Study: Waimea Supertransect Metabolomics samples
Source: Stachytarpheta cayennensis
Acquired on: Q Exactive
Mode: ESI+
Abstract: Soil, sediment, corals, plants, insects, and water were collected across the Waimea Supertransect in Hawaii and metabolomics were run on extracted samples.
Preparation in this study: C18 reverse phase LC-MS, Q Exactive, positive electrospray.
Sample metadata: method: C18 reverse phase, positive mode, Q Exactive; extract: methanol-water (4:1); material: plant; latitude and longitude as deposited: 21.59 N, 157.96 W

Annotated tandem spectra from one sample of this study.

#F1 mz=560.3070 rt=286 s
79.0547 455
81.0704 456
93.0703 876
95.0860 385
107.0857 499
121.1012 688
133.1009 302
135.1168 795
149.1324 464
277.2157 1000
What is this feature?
C27H46NO11+; most likely C27H42O11 as [M+NH4]+. No structure assigned. (p = 0.97).
Peak assignments: 277.2157 C18H29O2+; 149.1324 C11H17+; 135.1168 C10H15+; 133.1009 C10H13+; 121.1012 C9H13+; 107.0857 C8H11+; 95.0860 C7H11+; 93.0703 C7H9+; 81.0704 C6H9+; 79.0547 C6H7+

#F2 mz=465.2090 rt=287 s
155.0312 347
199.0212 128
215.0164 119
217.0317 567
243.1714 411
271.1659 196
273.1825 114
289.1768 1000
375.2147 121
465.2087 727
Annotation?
C22H34NaO9+; most likely C22H34O9 as [M+Na]+. No structure assigned. (p = 0.99).
Peak assignments: 465.2087 C22H34NaO9+ precursor; 375.2147 C20H32NaO5+ (C2H2O4 lost); 289.1768 C16H26NaO3+ (C6H8O6 lost); 273.1825 C16H26NaO2+ (C6H8O7 lost); 243.1714 C15H24NaO+; 217.0317 C6H10NaO7+; 215.0164 C6H8NaO7+; 199.0212 C6H8NaO6+; 155.0312 C5H8NaO4+

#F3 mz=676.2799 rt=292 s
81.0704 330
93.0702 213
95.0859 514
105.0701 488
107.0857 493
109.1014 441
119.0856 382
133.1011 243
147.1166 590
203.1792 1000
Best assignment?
C30H46NO16+; most likely C30H42O16 as [M+NH4]+. No structure assigned. (p = 0.83).
Peak assignments: 203.1792 C15H23+; 147.1166 C11H15+; 133.1011 C10H13+; 119.0856 C9H11+; 109.1014 C8H13+; 107.0857 C8H11+; 105.0701 C8H9+; 95.0859 C7H11+; 93.0702 C7H9+; 81.0704 C6H9+

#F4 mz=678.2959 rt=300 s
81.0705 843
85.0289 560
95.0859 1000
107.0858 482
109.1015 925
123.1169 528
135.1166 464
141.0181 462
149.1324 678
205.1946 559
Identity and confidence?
C30H48NO16+; most likely C30H44O16 as [M+NH4]+. No structure assigned. (p = 0.94).
Peak assignments: 205.1946 C15H25+; 149.1324 C11H17+; 141.0181 C6H5O4+; 135.1166 C10H15+; 123.1169 C9H15+; 109.1015 C8H13+; 107.0858 C8H11+; 95.0859 C7H11+; 85.0289 C4H5O2+; 81.0705 C6H9+

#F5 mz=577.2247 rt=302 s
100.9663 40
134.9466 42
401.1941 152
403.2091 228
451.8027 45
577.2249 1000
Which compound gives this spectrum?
Ion formula C27H38NaO12+; adduct and structure open. (p = 0.91).
Peak assignments: 577.2249 C27H38NaO12+ precursor; 403.2091 C21H32NaO6+ (C6H6O6 lost); 401.1941 C21H30NaO6+ (C6H8O6 lost)

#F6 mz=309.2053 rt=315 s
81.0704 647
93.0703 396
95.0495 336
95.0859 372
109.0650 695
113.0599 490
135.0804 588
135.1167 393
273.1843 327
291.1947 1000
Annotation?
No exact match. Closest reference: FA 18:4+1O, CCC=CCC1C(=O)C=CC1CCCCCCCC(=O)O ([M+H-H2O]+ 275.2006), shifted by +34.0055 (+H2O2). 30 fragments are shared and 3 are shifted. That gives C18H29O4+. Treat the relationship as a lead only.
Peak assignments: 291.1947 C18H27O3+ (H2O lost); 273.1843 C18H25O2+ (2 H2O lost); 135.1167 C10H15+ (C8H14O4 lost); 135.0804 C9H11O+ (C9H18O3 lost); 113.0599 C6H9O2+ (C12H20O2 lost); 109.0650 C7H9O+; 95.0859 C7H11+; 95.0495 C6H7O+; 93.0703 C7H9+; 81.0704 C6H9+

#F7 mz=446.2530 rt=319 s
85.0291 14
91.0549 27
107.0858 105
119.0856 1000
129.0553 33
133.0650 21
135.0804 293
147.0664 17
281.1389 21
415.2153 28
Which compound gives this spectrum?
Ion formula C25H36NO6+; adduct and structure open. (p = 1.00).
Peak assignments: 135.0804 C9H11O+; 119.0856 C9H11+; 107.0858 C8H11+

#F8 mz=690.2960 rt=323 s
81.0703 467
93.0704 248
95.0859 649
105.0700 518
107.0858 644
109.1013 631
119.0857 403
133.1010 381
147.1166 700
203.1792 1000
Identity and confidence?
Formula only (level 4): C31H44O16, [M+NH4]+.
Peak assignments: 203.1792 C15H23+; 147.1166 C11H15+; 133.1010 C10H13+; 119.0857 C9H11+; 109.1013 C8H13+; 107.0858 C8H11+; 105.0700 C8H9+; 95.0859 C7H11+; 93.0704 C7H9+; 81.0703 C6H9+
